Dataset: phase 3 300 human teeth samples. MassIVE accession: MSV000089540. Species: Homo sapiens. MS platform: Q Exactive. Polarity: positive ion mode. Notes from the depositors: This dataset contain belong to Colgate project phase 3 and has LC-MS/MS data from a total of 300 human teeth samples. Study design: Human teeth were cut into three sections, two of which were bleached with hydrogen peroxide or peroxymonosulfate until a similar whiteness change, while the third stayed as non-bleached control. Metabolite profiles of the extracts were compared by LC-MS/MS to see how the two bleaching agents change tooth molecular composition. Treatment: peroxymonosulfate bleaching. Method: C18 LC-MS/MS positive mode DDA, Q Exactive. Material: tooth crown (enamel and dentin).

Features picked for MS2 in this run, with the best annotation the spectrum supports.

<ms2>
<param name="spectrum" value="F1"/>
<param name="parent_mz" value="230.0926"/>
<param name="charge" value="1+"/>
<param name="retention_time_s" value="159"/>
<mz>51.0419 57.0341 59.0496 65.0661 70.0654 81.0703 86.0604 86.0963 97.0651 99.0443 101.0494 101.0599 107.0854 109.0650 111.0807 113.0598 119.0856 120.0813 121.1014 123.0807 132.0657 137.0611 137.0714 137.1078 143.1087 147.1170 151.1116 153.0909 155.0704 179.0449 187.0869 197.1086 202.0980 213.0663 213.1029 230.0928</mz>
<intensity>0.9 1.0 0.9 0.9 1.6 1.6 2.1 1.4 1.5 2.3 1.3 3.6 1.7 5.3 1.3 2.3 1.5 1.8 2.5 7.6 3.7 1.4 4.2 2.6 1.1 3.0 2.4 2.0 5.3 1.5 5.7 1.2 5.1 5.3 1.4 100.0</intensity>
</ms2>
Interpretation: Ion C12H12N3O2+; neutral C12H11N3O2, RDBE 9; structure open.
Annotated peaks: 57.0341 C3H5O+; 59.0496 C3H7O+; 70.0654 C4H8N+; 81.0703 C6H9+; 86.0604 C4H8NO+; 97.0651 C6H9O+; 99.0443 C5H7O2+; 109.0650 C7H9O+; 113.0598 C6H9O2+; 119.0856 C9H11+; 120.0813 C8H10N+; 137.0714 C7H9N2O+ loss of C5H3NO; 187.0869 C11H11N2O+ loss of HNCO; 202.0980 C11H12N3O+ loss of CO; 213.0663 C12H9N2O2+ loss of NH3; 230.0928 precursor

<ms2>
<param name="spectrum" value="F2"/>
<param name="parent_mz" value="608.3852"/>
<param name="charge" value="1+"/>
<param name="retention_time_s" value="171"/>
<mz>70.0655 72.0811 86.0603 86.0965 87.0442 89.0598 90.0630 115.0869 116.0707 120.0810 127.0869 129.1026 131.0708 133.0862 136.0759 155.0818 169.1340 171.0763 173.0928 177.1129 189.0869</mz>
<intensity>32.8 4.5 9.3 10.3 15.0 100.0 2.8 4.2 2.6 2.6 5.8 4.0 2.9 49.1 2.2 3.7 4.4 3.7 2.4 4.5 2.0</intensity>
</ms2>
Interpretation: Ion formula C26H58NO14+; adduct and structure open. Class: Organooxygen compounds. Confidence 1.00.
Annotated peaks: 87.0442 C4H7O2+; 89.0598 C4H9O2+; 133.0862 C6H13O3+; 177.1129 C8H17O4+

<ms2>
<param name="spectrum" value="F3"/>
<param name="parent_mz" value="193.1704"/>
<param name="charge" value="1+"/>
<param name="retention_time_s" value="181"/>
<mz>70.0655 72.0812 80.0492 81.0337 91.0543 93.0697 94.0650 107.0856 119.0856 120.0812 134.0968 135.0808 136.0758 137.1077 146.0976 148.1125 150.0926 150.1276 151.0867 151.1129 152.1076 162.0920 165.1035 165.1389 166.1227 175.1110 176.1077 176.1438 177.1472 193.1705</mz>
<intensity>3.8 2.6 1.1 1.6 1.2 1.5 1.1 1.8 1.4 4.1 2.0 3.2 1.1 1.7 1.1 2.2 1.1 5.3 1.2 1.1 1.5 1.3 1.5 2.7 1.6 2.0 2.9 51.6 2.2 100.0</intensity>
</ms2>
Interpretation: Likely formula C12H20N2 ([M+H]+, ion C12H21N2+). Confidence 0.77.
Annotated peaks: 70.0655 C4H8N+; 72.0812 C4H10N+; 120.0812 C8H10N+ loss of C4H11N; 148.1125 C10H14N+ loss of C2H7N; 150.1276 C10H16N+ loss of C2H5N; 165.1389 C10H17N2+ loss of C2H4; 176.1438 C12H18N+ loss of NH3; 193.1705 precursor

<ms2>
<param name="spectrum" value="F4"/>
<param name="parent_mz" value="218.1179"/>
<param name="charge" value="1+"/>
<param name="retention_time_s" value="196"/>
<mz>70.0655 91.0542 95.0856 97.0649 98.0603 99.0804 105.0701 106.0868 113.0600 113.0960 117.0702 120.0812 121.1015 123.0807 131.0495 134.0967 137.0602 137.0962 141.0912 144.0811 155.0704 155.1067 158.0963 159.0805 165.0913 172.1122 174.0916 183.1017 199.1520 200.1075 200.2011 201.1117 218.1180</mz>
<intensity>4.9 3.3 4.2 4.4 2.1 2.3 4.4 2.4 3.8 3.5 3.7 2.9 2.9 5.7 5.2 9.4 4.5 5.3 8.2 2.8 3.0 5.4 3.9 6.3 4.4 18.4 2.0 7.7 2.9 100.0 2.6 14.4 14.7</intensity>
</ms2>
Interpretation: Likely formula C13H15NO2 ([M+H]+, ion C13H16NO2+). Confidence 0.97.
Annotated peaks: 70.0655 C4H8N+; 95.0856 C7H11+; 97.0649 C6H9O+; 105.0701 C8H9+; 123.0807 C8H11O+ loss of C5H5NO; 131.0495 C9H7O+ loss of C4H9NO; 134.0967 C9H12N+ loss of C4H4O2; 137.0602 C8H9O2+ loss of C5H7N; 137.0962 C9H13O+ loss of C4H3NO; 141.0912 C8H13O2+ loss of C5H3N; 159.0805 C11H11O+ loss of C2H5NO; 165.0913 C10H13O2+ loss of C3H3N; 172.1122 C12H14N+ loss of CH2O2; 200.1075 C13H14NO+ loss of H2O; 218.1180 precursor

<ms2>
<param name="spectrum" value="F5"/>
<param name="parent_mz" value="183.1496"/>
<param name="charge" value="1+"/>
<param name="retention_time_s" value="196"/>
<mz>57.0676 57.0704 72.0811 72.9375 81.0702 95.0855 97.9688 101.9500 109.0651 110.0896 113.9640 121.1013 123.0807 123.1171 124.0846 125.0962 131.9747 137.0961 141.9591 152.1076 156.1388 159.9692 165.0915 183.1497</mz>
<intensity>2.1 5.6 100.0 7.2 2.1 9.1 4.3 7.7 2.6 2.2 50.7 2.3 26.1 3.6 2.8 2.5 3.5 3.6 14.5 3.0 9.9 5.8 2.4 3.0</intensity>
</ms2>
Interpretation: Likely formula C10H18N2O ([M+H]+, ion C10H19N2O+). Confidence 0.93.
Annotated peaks: 57.0704 C4H9+; 72.0811 C4H10N+; 95.0855 C7H11+ loss of C3H8N2O; 123.0807 C8H11O+ loss of C2H8N2; 156.1388 C9H18NO+ loss of HCN; 183.1497 precursor

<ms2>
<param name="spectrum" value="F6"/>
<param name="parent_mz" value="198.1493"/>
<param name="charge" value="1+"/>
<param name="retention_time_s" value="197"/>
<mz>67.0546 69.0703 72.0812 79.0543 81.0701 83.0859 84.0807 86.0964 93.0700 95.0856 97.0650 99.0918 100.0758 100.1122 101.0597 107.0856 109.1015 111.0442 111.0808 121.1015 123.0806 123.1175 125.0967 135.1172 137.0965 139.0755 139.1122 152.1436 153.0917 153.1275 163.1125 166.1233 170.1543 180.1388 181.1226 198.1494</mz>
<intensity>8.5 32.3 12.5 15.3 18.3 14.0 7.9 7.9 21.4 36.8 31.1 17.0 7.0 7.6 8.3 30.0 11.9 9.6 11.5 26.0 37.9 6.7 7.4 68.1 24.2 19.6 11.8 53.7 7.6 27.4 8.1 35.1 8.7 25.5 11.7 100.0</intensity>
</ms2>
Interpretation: Ion formula C11H20NO2+; adduct and structure open. Confidence 0.99.
Annotated peaks: 67.0546 C5H7+; 69.0703 C5H9+; 72.0812 C4H10N+; 79.0543 C6H7+; 81.0701 C6H9+; 83.0859 C6H11+; 84.0807 C5H10N+; 86.0964 C5H12N+; 93.0700 C7H9+; 95.0856 C7H11+; 97.0650 C6H9O+; 100.0758 C5H10NO+ loss of C6H10O; 100.1122 C6H14N+ loss of C5H6O2; 101.0597 C5H9O2+ loss of C6H11N; 107.0856 C8H11+ loss of C3H9NO2; 109.1015 C8H13+ loss of C3H7NO2; 111.0442 C6H7O2+ loss of C5H13N; 111.0808 C7H11O+ loss of C4H9NO; 121.1015 C9H13+ loss of C2H7NO2; 123.0806 C8H11O+ loss of C3H9NO; 123.1175 C9H15+ loss of C2H5NO2; 125.0967 C8H13O+ loss of C3H7NO; 135.1172 C10H15+ loss of CH5NO2; 137.0965 C9H13O+ loss of C2H7NO; 139.0755 C8H11O2+ loss of C3H9N; 139.1122 C9H15O+ loss of C2H5NO; 152.1436 C10H18N+ loss of CH2O2; 153.0917 C9H13O2+ loss of C2H7N; 153.1275 C10H17O+ loss of CH3NO; 163.1125 C11H15O+ loss of H2O + NH3; 166.1233 C10H16NO+ loss of CH4O; 170.1543 C10H20NO+ loss of CO; 180.1388 C11H18NO+ loss of H2O; 181.1226 C11H17O2+ loss of NH3; 198.1494 precursor

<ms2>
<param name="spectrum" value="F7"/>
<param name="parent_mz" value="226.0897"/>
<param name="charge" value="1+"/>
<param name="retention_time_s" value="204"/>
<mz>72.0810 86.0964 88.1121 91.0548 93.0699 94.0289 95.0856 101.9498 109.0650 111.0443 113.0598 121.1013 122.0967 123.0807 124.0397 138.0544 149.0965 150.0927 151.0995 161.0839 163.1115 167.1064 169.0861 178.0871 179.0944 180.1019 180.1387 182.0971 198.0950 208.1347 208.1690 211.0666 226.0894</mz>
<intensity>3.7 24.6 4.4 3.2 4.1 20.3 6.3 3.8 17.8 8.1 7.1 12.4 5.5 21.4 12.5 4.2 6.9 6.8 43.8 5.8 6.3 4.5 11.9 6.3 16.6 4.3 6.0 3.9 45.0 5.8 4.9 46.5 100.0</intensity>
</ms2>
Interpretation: Best formula C11H15NO2S as [M+H]+; not identified further.
Annotated peaks: 72.0810 C4H10N+; 86.0964 C5H12N+; 91.0548 C7H7+; 93.0699 C7H9+; 94.0289 C5H4NO+; 95.0856 C7H11+; 109.0650 C7H9O+; 111.0443 C6H7O2+; 113.0598 C6H9O2+; 121.1013 C9H13+; 122.0967 C8H12N+; 123.0807 C8H11O+; 124.0397 C6H6NO2+; 138.0544 C7H8NO2+ loss of C4H8S; 149.0965 C10H13O+ loss of CH3NOS; 151.0995 C9H13NO+•; 161.0839 C10H11NO+•; 163.1115 C11H15O+ loss of HNOS; 167.1064 C10H15O2+ loss of CHNS; 178.0871 C10H12NO2+ loss of CH4S; 179.0944 C10H13NO2+•; 180.1019 C10H14NO2+ loss of CH2S; 198.0950 C10H16NOS+ loss of CO; 211.0666 C10H13NO2S+•; 226.0894 precursor

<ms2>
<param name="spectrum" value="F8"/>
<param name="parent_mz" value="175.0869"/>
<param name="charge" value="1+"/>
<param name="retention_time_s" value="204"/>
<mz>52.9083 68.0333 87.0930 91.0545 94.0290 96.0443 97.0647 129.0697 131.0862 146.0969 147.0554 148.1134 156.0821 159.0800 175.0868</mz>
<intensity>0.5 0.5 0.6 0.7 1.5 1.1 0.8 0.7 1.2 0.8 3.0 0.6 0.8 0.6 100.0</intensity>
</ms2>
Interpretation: Ion formula C10H11N2O+; adduct and structure open. Confidence 0.98.
Candidates for C10H10N2O [M+H]+, with the chance of each: 2,3-dihydro-1H-pyrazolo[1,2-a]indazol-5-one, O=c1c2ccccc2n2n1CCC2, p=0.13; 2-oxo-5,6,7,8-tetrahydro-1H-quinoline-3-carbonitrile, N#Cc1cc2c([nH]c1=O)CCCC2, p=0.04; something else, p=0.83
Annotated peaks: 91.0545 C7H7+ loss of C3H4N2O; 94.0290 C5H4NO+ loss of C5H7N; 96.0443 C5H6NO+ loss of C5H5N; 97.0647 C6H9O+ loss of C4H2N2; 147.0554 C8H7N2O+ loss of C2H4; 175.0868 precursor

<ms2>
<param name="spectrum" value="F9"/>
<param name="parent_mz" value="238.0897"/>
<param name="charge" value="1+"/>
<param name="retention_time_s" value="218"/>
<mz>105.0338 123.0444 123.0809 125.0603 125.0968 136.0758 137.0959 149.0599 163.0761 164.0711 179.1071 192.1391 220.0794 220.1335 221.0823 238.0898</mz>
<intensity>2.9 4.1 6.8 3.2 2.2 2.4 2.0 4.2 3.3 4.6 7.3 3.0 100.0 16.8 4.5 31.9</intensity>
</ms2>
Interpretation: Ion formula C12H16NO2S+; adduct and structure open. Confidence 0.96.
Annotated peaks: 123.0444 C7H7O2+; 123.0809 C8H11O+; 149.0599 C9H9O2+ loss of C3H7NS; 164.0711 C9H10NO2+ loss of C3H6S; 179.1071 C11H15O2+ loss of CHNS; 220.0794 C12H14NOS+ loss of H2O; 238.0898 precursor

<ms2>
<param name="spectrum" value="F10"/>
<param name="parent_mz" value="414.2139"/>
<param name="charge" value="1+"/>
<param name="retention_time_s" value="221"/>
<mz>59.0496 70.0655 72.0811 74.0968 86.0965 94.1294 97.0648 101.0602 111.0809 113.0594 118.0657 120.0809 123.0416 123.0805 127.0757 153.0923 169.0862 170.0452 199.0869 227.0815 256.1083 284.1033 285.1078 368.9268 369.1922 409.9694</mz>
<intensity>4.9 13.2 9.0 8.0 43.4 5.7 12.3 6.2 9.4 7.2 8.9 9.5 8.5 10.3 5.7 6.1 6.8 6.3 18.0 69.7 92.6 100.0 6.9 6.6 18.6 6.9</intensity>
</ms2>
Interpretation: Ion formula C21H28N5O4+; adduct and structure open. Confidence 0.99.
Annotated peaks: 59.0496 C3H7O+; 70.0655 C4H8N+; 72.0811 C4H10N+; 74.0968 C4H12N+; 86.0965 C5H12N+; 97.0648 C6H9O+; 101.0602 C5H9O2+; 111.0809 C7H11O+; 113.0594 C6H9O2+; 118.0657 C8H8N+; 120.0809 C8H10N+; 123.0805 C8H11O+; 127.0757 C7H11O2+; 153.0923 C9H13O2+; 169.0862 C9H13O3+; 170.0452 C7H8NO4+; 199.0869 C12H11N2O+; 227.0815 C13H11N2O2+; 256.1083 C14H14N3O2+; 284.1033 C15H14N3O3+; 369.1922 C20H25N4O3+ loss of CH3NO

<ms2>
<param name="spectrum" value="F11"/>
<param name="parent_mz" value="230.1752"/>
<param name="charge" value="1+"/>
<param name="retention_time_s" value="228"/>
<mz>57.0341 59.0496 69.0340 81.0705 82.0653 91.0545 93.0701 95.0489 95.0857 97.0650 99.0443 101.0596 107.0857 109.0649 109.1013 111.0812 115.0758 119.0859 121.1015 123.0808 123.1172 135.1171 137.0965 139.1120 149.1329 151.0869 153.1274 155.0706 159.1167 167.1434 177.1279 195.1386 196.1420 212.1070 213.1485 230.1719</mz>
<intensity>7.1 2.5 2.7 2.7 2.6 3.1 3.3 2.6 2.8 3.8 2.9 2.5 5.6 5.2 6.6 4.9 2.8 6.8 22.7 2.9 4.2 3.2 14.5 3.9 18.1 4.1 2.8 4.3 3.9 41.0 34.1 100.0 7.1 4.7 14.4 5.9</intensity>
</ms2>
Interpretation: Level 3: related to the [M+NH4]+ ion of 2-((1S)-1-Hydroxypentyl)-4-methoxy-2,3-dihydropyran-6-one, CCCCC(O)C1CC(OC)=CC(=O)O1, with +CH2 -O (-1.9793 Da). 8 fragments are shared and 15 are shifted. Formula C12H20O3, [M+NH4]+. The scaffold is a hypothesis.
Annotated peaks: 81.0705 C6H9+; 91.0545 C7H7+; 93.0701 C7H9+; 95.0489 C6H7O+; 95.0857 C7H11+; 97.0650 C6H9O+; 107.0857 C8H11+; 109.0649 C7H9O+; 109.1013 C8H13+; 111.0812 C7H11O+; 119.0859 C9H11+; 121.1015 C9H13+; 123.0808 C8H11O+; 135.1171 C10H15+ loss of C2H9NO3; 137.0965 C9H13O+ loss of C3H11NO2; 139.1120 C9H15O+ loss of C3H9NO2; 149.1329 C11H17+ loss of CH7NO3; 153.1274 C10H17O+ loss of C2H7NO2; 167.1434 C11H19O+ loss of CH5NO2; 177.1279 C12H17O+ loss of 2 H2O + NH3; 195.1386 C12H19O2+ loss of H2O + NH3; 213.1485 C12H21O3+ loss of NH3

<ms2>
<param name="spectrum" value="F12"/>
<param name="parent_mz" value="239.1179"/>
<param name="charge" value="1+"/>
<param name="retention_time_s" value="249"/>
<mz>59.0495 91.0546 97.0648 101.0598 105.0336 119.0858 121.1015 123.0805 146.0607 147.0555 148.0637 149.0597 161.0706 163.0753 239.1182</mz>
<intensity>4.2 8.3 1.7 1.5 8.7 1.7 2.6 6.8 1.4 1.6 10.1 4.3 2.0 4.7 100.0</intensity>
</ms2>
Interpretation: Likely formula C15H14N2O ([M+H]+, ion C15H15N2O+). Confidence 0.71.
Annotated peaks: 59.0495 C3H7O+; 91.0546 C7H7+; 97.0648 C6H9O+; 105.0336 C7H5O+; 119.0858 C9H11+; 123.0805 C8H11O+; 146.0607 C9H8NO+ loss of C6H7N; 147.0555 C8H7N2O+ loss of C7H8; 148.0637 C8H8N2O+•; 161.0706 C9H9N2O+ loss of C6H6; 239.1182 precursor

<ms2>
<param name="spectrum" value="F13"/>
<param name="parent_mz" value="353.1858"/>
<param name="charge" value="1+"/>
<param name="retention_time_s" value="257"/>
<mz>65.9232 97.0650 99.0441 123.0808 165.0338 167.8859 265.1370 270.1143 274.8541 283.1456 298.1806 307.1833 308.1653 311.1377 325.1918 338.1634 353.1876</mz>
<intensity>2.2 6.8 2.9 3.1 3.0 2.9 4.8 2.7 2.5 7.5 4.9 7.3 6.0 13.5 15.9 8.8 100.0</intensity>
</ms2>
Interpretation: Likely formula C21H24N2O3 ([M+H]+, ion C21H25N2O3+). Confidence 0.95.
Annotated peaks: 97.0650 C6H9O+; 99.0441 C5H7O2+; 123.0808 C8H11O+; 283.1456 C17H19N2O2+ loss of C4H6O; 298.1806 C19H24NO2+ loss of C2HNO; 308.1653 C20H22NO2+ loss of CH3NO; 325.1918 C20H25N2O2+ loss of CO; 338.1634 C20H22N2O3+•; 353.1876 precursor

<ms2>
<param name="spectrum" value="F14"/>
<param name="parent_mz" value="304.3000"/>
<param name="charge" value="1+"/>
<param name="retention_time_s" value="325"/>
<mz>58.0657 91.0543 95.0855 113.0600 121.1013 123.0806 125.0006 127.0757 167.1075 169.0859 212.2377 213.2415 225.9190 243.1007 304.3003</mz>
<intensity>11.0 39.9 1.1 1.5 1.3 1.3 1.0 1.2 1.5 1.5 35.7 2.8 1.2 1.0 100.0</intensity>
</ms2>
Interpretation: [M]+ of C21H38N: Benzododecinium, CCCCCCCCCCCC[N+](C)(C)Cc1ccccc1, or an isomer much like it. Class: Benzene and substituted derivatives. Confidence 0.95.
Candidates for C21H38N [M]+, with the chance of each: Benzododecinium, CCCCCCCCCCCC[N+](C)(C)Cc1ccccc1, p=0.95; something else, p=0.05
Annotated peaks: 58.0657 C3H8N+; 91.0543 C7H7+; 212.2377 C14H30N+ loss of C7H8; 304.3003 precursor

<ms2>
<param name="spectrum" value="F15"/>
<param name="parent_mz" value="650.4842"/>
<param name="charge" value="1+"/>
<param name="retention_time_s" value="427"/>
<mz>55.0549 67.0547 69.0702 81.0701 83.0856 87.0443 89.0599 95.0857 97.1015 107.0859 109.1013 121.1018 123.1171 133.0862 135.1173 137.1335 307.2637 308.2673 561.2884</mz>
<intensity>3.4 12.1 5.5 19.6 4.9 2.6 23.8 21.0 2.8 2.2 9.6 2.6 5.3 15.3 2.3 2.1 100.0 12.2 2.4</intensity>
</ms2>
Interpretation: Likely formula C34H64O10 ([M+NH4]+, ion C34H68NO10+). Class: Fatty Acyls. Confidence 0.92.
Candidates for C34H64O10 [M+NH4]+, with the chance of each: CCCCCC=CCC=CCCCCCCCC(=O)OCCOCCOCCOCCOCCOCCOCCOCCO (in silico), p=0.19; something else, p=0.81
Annotated peaks: 67.0547 C5H7+; 69.0702 C5H9+; 81.0701 C6H9+; 83.0856 C6H11+; 95.0857 C7H11+; 109.1013 C8H13+; 123.1171 C9H15+; 307.2637 C20H35O2+
